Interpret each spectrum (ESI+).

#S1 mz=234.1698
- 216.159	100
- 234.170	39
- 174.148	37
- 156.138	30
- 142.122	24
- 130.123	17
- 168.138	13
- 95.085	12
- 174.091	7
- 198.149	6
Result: C11H24NO4+; most likely C11H23NO4 as [M+H]+. No structure assigned. (p = 0.98). RT = 119 s.
Ranked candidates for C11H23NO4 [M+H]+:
  CCCCCC(O)C1NC(CO)C(O)C1O: 19%
  Sinbaglustat, CCCCCN1CC(O)C(O)C(O)C1CO: 7%
  none of these: 74%
Fragment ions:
  m/z 95.085 C7H11+ (loss of C4H13NO4)
  m/z 130.123 C7H16NO+ (loss of C4H8O3)
  m/z 142.122 C8H16NO+ (loss of C3H8O3)
  m/z 156.138 C9H18NO+ (loss of C2H6O3)
  m/z 168.138 C10H18NO+ (loss of CH6O3)
  m/z 174.148 C9H20NO2+ (loss of C2H4O2)
  m/z 198.149 C11H20NO2+ (loss of 2 H2O)
  m/z 216.159 C11H22NO3+ (loss of H2O)
  m/z 234.170 C11H24NO4+ (precursor)

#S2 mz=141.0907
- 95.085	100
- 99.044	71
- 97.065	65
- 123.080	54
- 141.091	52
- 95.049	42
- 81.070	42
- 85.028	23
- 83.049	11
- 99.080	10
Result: The ion is C8H13O2+. (p = 1.00). RT = 121 s.
Ranked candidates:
  3-(oxan-2-yl)propanoic acid, O=C(O)CCC1CCCCO1 as [M+H-H2O]+: 22%
  Dimedone, CC1(C)CC(=O)CC(=O)C1 as [M+H]+: 10%
  5-(1-hydroxy-2-methylpropyl)oxolan-2-one, CC(C)C(O)C1CCC(=O)O1 as [M+H-H2O]+: 6%
  none of these: 62%
Fragment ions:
  m/z 81.070 C6H9+ (loss of C2H4O2)
  m/z 83.049 C5H7O+ (loss of C3H6O)
  m/z 85.028 C4H5O2+ (loss of C4H8)
  m/z 95.049 C6H7O+ (loss of C2H6O)
  m/z 95.085 C7H11+ (loss of CH2O2)
  m/z 97.065 C6H9O+ (loss of C2H4O)
  m/z 99.044 C5H7O2+ (loss of C3H6)
  m/z 99.080 C6H11O+ (loss of C2H2O)
  m/z 123.080 C8H11O+ (loss of H2O)
  m/z 141.091 C8H13O2+ (precursor)

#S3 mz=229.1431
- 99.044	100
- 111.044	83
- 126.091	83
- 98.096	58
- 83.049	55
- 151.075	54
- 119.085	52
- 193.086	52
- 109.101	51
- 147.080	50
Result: C12H21O4+; most likely C12H20O4 as [M+H]+. No structure assigned. (p = 0.92). RT = 119 s.
Fragment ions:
  m/z 83.049 C5H7O+ (loss of C7H14O3)
  m/z 99.044 C5H7O2+ (loss of C7H14O2)
  m/z 109.101 C8H13+ (loss of C4H8O4)
  m/z 111.044 C6H7O2+ (loss of C6H14O2)
  m/z 119.085 C9H11+ (loss of C3H10O4)
  m/z 147.080 C10H11O+ (loss of C2H10O3)
  m/z 151.075 C9H11O2+ (loss of C3H10O2)

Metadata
Organism listed for the study: Homo sapiens
Instrument: Q Exactive
This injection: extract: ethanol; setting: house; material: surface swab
Data set: Homechem LCMS data
Tags: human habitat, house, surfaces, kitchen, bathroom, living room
